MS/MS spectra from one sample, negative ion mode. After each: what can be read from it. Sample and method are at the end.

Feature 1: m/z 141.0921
141.0921 : 100 <C8H13O2- precursor>, 123.0818 : 7 <C8H11O->, 120.9511 : 1, 89.9483 : 1, 71.0402 : 1, 71.0137 : 7 <C3H3O2->, 67.8916 : 1, 59.0137 : 21 <C2H3O2->, 53.9842 : 1
Call: C8H13O2-; most likely C8H14O2 as [M-H]-. No structure assigned. (p = 0.96). Energy setting: 27.5.

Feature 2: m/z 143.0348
143.0348 : 16 <C6H7O4- precursor>, 111.0086 : 7 <C5H3O3->, 99.0451 : 100 <C5H7O2->, 79.9574 : 5
Call: C6H7O4-; most likely C6H8O4 as [M-H]-. No structure assigned. (p = 0.96). Energy setting: 27.5.
Candidates for C6H8O4 [M-H]-, with the chance of each: Lactide, CC1OC(=O)C(C)OC1=O: 0.23 | not listed: 0.77

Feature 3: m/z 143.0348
143.0349 : 13 <C6H7O4- precursor>, 99.0450 : 100 <C5H7O2->
Call: C6H7O4-; most likely C6H8O4 as [M-H]-. No structure assigned. (p = 0.99). Energy setting: 27.5.
Candidates for C6H8O4 [M-H]-, with the chance of each: Lactide, CC1OC(=O)C(C)OC1=O: 0.23 | not listed: 0.77

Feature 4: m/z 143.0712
143.0712 : 80 <C7H11O3- precursor>, 125.0607 : 100 <C7H9O2->, 97.0658 : 42 <C6H9O->, 72.9930 : 37 <C2HO3->
Call: Ion formula C7H11O3-; adduct and structure open. (p = 1.00). Energy setting: 27.5.

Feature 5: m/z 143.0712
143.0712 : 100 <C7H11O3- precursor>, 130.0089 : 3, 125.0609 : 6 <C7H9O2->, 115.0759 : 4 <C6H11O2->, 85.0293 : 4 <C4H5O2->, 71.0501 : 4 <C4H7O->, 71.0135 : 5 <C3H3O2->
Call: Ion formula C7H11O3-; adduct and structure open. (p = 0.99). Energy setting: 27.5.

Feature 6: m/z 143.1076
143.1076 : 100 <C8H15O2- precursor>, 125.0238 : 2, 113.0240 : 1, 100.9257 : 2, 99.0451 : 1 <C5H7O2->, 87.0458 : 1 <C4H7O2->, 85.0295 : 4 <C4H5O2->, 71.0137 : 5 <C3H3O2->, 70.9587 : 1, 61.0179 : 2, 59.0137 : 2 <C2H3O2->
Call: C8H15O2-; most likely C8H16O2 as [M-H]-. No structure assigned. (p = 0.95). Energy setting: 27.5.

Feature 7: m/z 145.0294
145.0294 : 94 <C9H5O2- precursor>, 117.0345 : 100 <C8H5O->
Call: C9H5O2-; most likely C9H6O2 as [M-H]-. No structure assigned. (p = 0.99). Energy setting: 27.5.
Candidates for C9H6O2 [M-H]-, with the chance of each: Coumarin, O=c1ccc2ccccc2o1: 0.30 | 4-hydroxyinden-1-one, O=C1C=Cc2c(O)cccc21: 0.23 | 2-hydroxyinden-1-one, O=C1C(O)=Cc2ccccc21: 0.10 | 3-hydroxyinden-1-one, O=C1C=C(O)c2ccccc21: 0.04 | not listed: 0.33

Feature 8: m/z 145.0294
145.0294 : 92 <C9H5O2- precursor>, 117.0345 : 100 <C8H5O->
Call: C9H5O2-; most likely C9H6O2 as [M-H]-. No structure assigned. (p = 0.99). Energy setting: 27.5.
Candidates for C9H6O2 [M-H]-, with the chance of each: Coumarin, O=c1ccc2ccccc2o1: 0.30 | 4-hydroxyinden-1-one, O=C1C=Cc2c(O)cccc21: 0.23 | 2-hydroxyinden-1-one, O=C1C(O)=Cc2ccccc21: 0.10 | 3-hydroxyinden-1-one, O=C1C=C(O)c2ccccc21: 0.04 | not listed: 0.33

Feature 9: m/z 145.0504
145.0505 : 100 <C6H9O4- precursor>, 127.0399 : 67 <C6H7O3->, 109.0292 : 4, 101.0607 : 58 <C5H9O2->, 101.0244 : 16 <C4H5O3->, 99.0450 : 25 <C5H7O2->, 85.0293 : 12 <C4H5O2->, 83.0501 : 41 <C5H7O->, 83.0137 : 5, 73.0293 : 15, 71.0501 : 26, 71.0137 : 20, 59.0138 : 18 <C2H3O2->, 57.0345 : 75 <C3H5O->
Call: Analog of 3-Hydroxyglutaric acid (O=C(O)CC(O)CC(=O)O); mass difference -1.9793, +CH2 -O. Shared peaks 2, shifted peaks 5. So [M-H]- of C6H10O4. The formula is firmer than the structure. Energy setting: 27.5.

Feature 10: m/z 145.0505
145.0506 : 100 <C6H9O4- precursor>, 127.0400 : 67 <C6H7O3->, 109.0294 : 7, 101.0607 : 61 <C5H9O2->, 101.0243 : 59 <C4H5O3->, 99.0451 : 28 <C5H7O2->, 85.0293 : 13 <C4H5O2->, 83.0502 : 44 <C5H7O->, 73.0294 : 22 <C3H5O2->, 71.0501 : 28 <C4H7O->, 71.0137 : 29, 59.0138 : 14, 57.0345 : 92 <C3H5O->
Call: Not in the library, but it fragments like 2-Hydroxyglutaric acid (O=C(O)CCC(O)C(=O)O) offset by -1.9793 = +CH2 -O. 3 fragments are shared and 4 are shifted. That gives C6H10O4 ([M-H]-). Treat the relationship as a lead only. Energy setting: 27.5.

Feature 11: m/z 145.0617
145.0617 : 79 <C5H9N2O3- precursor>, 128.0352 : 40 <C5H6NO3->, 127.0511 : 100 <C5H7N2O2->, 127.0035 : 7, 125.0355 : 12, 109.0405 : 40 <C5H5N2O->, 101.0718 : 17 <C4H9N2O->, 101.0242 : 13, 98.0246 : 5 <C4H4NO2->, 84.0453 : 27 <C4H6NO->, 83.0138 : 7, 74.0245 : 13 <C2H4NO2->, 71.0137 : 6, 67.0299 : 6, 58.0296 : 8 <C2H4NO->, 57.0344 : 5
Call: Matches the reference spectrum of Glutamine. Formula C5H10N2O3, ion [M-H]-, structure N=C(O)CCC(N)C(=O)O. Could also be Ala-gly (CC(N)C(=O)NCC(=O)O). Energy setting: 27.5.

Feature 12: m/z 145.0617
145.0617 : 74 <C5H9N2O3- precursor>, 128.0352 : 41 <C5H6NO3->, 127.0512 : 100 <C5H7N2O2->, 125.0356 : 13, 109.0405 : 47 <C5H5N2O->, 101.0719 : 20 <C4H9N2O->, 101.0242 : 6, 99.0562 : 7, 84.0453 : 31 <C4H6NO->, 82.0296 : 5, 74.0246 : 13 <C2H4NO2->, 72.0090 : 5 <C2H2NO2->, 58.0297 : 6 <C2H4NO->
Call: Putatively Glutamine (C5H10N2O3, [M-H]-): N=C(O)CCC(N)C(=O)O The spectrum does not separate it from Ala-gly (CC(N)C(=O)NCC(=O)O). Energy setting: 27.5.

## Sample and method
Organism listed for the study: Selaginella moellendorffii
Instrument: Q Exactive
Title: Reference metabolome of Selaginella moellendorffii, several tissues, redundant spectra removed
